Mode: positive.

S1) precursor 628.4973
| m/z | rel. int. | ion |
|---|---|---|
| 97.099 | 10 | C7H13+ |
| 99.114 | 15 |  |
| 111.114 | 8 | C8H15+ |
| 113.130 | 17 | C8H17+ |
| 117.090 | 13 | C6H13O2+ |
| 127.148 | 7 | C9H19+ |
| 131.066 | 7 |  |
| 133.085 | 100 | C6H13O3+ |
| 134.089 | 8 |  |
| 135.100 | 8 | C6H15O3+ |
| 141.162 | 16 | C10H21+ |
| 154.156 | 6 | C10H20N+ |
| 155.177 | 9 | C11H23+ |
| 158.965 | 12 |  |
| 161.116 | 6 | C8H17O3+ |
| 177.112 | 79 | C8H17O4+ |
| 184.891 | 11 |  |
| 197.226 | 15 | C14H29+ |
| 220.939 | 5 |  |
| 221.136 | 11 | C10H21O5+ |
| 222.139 | 8 |  |
| 226.953 | 48 |  |
| 252.875 | 11 |  |
| 285.277 | 20 | C18H37O2+ |
| 296.134 | 6 | C11H22NO8+ |
| 301.142 | 8 |  |
| 313.274 | 10 |  |
| 329.306 | 6 |  |
| 371.226 | 7 | C16H35O9+ |
| 415.252 | 18 | C18H39O10+ |
| 611.471 | 41 | C32H67O10+ (NH3 lost) |
| 612.474 | 28 |  |
| 625.307 | 6 |  |
| 625.337 | 7 |  |
| 626.431 | 5 |  |
| 628.501 | 63 |  |
Result: C32H70NO10+; most likely C32H66O10 as [M+NH4]+. No structure assigned. Likely class: Organooxygen compounds. (p = 0.94). Observed at 12.7 min.
Chance of each structure for C32H66O10 [M+NH4]+: CCCCCCCCCCCCCCOCCOCCOCCOCCOCCOCCOCCOCCOCCO, p=49%; none of these, p=51%

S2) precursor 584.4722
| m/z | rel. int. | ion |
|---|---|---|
| 97.100 | 5 | C7H13+ |
| 99.114 | 20 | C7H15+ |
| 107.964 | 5 |  |
| 111.119 | 5 |  |
| 113.131 | 11 | C8H17+ |
| 117.093 | 4 |  |
| 133.084 | 100 | C6H13O3+ |
| 134.089 | 11 |  |
| 140.150 | 6 |  |
| 142.165 | 4 |  |
| 155.180 | 4 |  |
| 158.964 | 12 |  |
| 177.112 | 47 | C8H17O4+ |
| 178.116 | 7 |  |
| 197.226 | 7 | C14H29+ |
| 221.137 | 12 | C10H21O5+ |
| 226.952 | 7 |  |
| 241.250 | 7 | C16H33O+ |
| 243.940 | 7 |  |
| 252.876 | 4 |  |
| 256.260 | 4 | C16H34NO+ |
| 265.166 | 5 |  |
| 283.178 | 6 |  |
| 285.278 | 9 | C18H37O2+ |
| 286.282 | 6 |  |
| 323.073 | 4 |  |
| 327.199 | 5 | C14H31O8+ |
| 329.305 | 9 |  |
| 353.137 | 4 |  |
| 371.226 | 30 | C16H35O9+ |
| 372.236 | 5 |  |
| 567.445 | 40 | C30H63O9+ (NH3 lost) |
| 568.448 | 9 |  |
| 569.450 | 6 |  |
| 581.273 | 8 |  |
| 584.471 | 25 | C30H66NO9+ (precursor) |
Result: C30H66NO9+; most likely C30H62O9 as [M+NH4]+. No structure assigned. (p = 0.95). Observed at 12.7 min.
Chance of each structure for C30H62O9 [M+NH4]+: CCCCCCCCCCCCCCOCCOCCOCCOCCOCCOCCOCCOCCO, p=52%; none of these, p=48%

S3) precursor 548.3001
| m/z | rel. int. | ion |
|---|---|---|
| 107.082 | 3 |  |
| 119.084 | 100 | C9H11+ |
| 120.087 | 6 |  |
| 129.054 | 4 |  |
| 129.089 | 4 |  |
| 133.064 | 24 | C9H9O+ |
| 133.085 | 3 |  |
| 163.111 | 3 |  |
| 173.125 | 2 |  |
| 199.110 | 2 |  |
| 207.106 | 3 |  |
| 210.086 | 2 |  |
| 219.057 | 4 |  |
| 219.104 | 3 |  |
| 235.148 | 3 |  |
| 239.237 | 3 |  |
| 247.102 | 2 |  |
| 247.133 | 2 |  |
| 249.140 | 2 |  |
| 251.138 | 2 |  |
| 263.127 | 12 |  |
| 277.107 | 2 |  |
| 301.213 | 3 |  |
| 306.168 | 2 |  |
| 316.211 | 2 |  |
| 323.184 | 5 |  |
| 324.187 | 4 |  |
| 397.199 | 6 | C13H29N6O8+ |
| 486.371 | 2 |  |
| 504.371 | 4 |  |
| 505.378 | 4 |  |
| 531.276 | 9 | C22H39N6O9+ (NH3 lost) |
| 532.277 | 4 |  |
| 545.403 | 19 |  |
| 546.404 | 14 |  |
Result: Formula only (level 4): ion C22H42N7O9+; adduct uncertain. Observed at 12.5 min.

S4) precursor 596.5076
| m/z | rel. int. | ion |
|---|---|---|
| 97.100 | 11 | C7H13+ |
| 99.115 | 19 | C7H15+ |
| 117.089 | 8 | C6H13O2+ |
| 129.987 | 6 |  |
| 133.085 | 100 |  |
| 134.086 | 4 |  |
| 141.111 | 4 |  |
| 155.176 | 4 | C11H23+ |
| 158.964 | 21 |  |
| 175.953 | 4 |  |
| 177.112 | 45 |  |
| 178.114 | 5 |  |
| 197.224 | 5 | C14H29+ |
| 221.138 | 14 |  |
| 222.142 | 4 |  |
| 226.951 | 34 |  |
| 239.151 | 4 |  |
| 243.939 | 4 |  |
| 252.876 | 6 |  |
| 253.290 | 7 |  |
| 265.163 | 7 | C12H25O6+ |
| 265.961 | 5 |  |
| 283.173 | 6 | C12H27O7+ |
| 297.313 | 4 | C20H41O+ |
| 320.863 | 4 |  |
| 326.239 | 7 |  |
| 327.201 | 22 |  |
| 328.206 | 5 |  |
| 341.340 | 15 |  |
| 342.345 | 6 |  |
| 362.924 | 4 |  |
| 385.365 | 5 |  |
| 491.432 | 6 | C28H59O6+ |
| 579.481 | 42 | C32H67O8+ (NH3 lost) |
| 580.485 | 10 |  |
| 596.510 | 22 | C32H70NO8+ (precursor) |
Result: The ion is C32H70NO8+. (p = 0.99). Observed at 14.7 min.

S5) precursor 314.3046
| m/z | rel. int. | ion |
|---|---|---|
| 97.099 | 8 | C7H13+ |
| 111.116 | 2 |  |
| 254.283 | 100 | C17H36N+ (C2H4O2 lost) |
| 255.287 | 19 |  |
| 296.294 | 18 | C19H38NO+ (H2O lost) |
| 297.297 | 5 |  |
Result: C19H40NO2+; most likely C19H39NO2 as [M+H]+. No structure assigned. Likely class: Carboxylic acids and derivatives. (p = 0.99). Observed at 12.2 min.
Chance of each structure for C19H39NO2 [M+H]+: CCCCCCCCCCCCCCC(O)C(C)NC(C)=O (in silico), p=10%; none of these, p=90%

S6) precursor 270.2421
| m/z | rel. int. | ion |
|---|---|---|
| 95.083 | 12 | C7H11+ |
| 96.081 | 4 | C6H10N+ |
| 97.099 | 100 | C7H13+ |
| 98.058 | 7 | C5H8NO+ |
| 98.098 | 4 |  |
| 100.074 | 12 | C5H10NO+ |
| 102.054 | 5 | C4H8NO2+ |
| 108.079 | 5 | C7H10N+ |
| 109.102 | 7 | C8H13+ |
| 111.114 | 33 | C8H15+ |
| 112.076 | 7 | C6H10NO+ |
| 112.113 | 6 | C7H14N+ |
| 124.110 | 13 | C8H14N+ |
| 125.097 | 4 |  |
| 126.089 | 17 | C7H12NO+ |
| 136.110 | 4 | C9H14N+ |
| 137.096 | 5 | C9H13O+ |
| 140.105 | 27 | C8H14NO+ |
| 140.143 | 4 | C9H18N+ |
| 144.099 | 4 | C7H14NO2+ |
| 154.121 | 23 | C9H16NO+ |
| 154.156 | 4 |  |
| 155.125 | 4 |  |
| 156.172 | 4 | C10H22N+ |
| 168.139 | 16 |  |
| 182.152 | 9 | C11H20NO+ (C5H12O lost) |
| 191.181 | 6 |  |
| 196.168 | 4 |  |
| 196.206 | 5 | C13H26N+ (C3H6O2 lost) |
| 226.251 | 27 | C15H32N+ (CO2 lost) |
| 227.255 | 4 |  |
| 234.219 | 17 | C16H28N+ (2 H2O lost) |
| 235.205 | 10 | C16H27O+ (H2O + NH3 lost) |
| 235.231 | 5 |  |
| 252.232 | 37 | C16H30NO+ (H2O lost) |
| 253.235 | 6 |  |
Result: C16H32NO2+; most likely C16H31NO2 as [M+H]+. No structure assigned. (p = 0.81). Observed at 12.1 min.

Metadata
Organism or sample type: Xenorhabdus
MS platform: impact
Preparation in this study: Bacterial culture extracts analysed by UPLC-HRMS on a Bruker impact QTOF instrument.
Data set: Xenorhabdus Photorhabdus GoetheUni
Tags: Xenorhabdus, Photorhabus
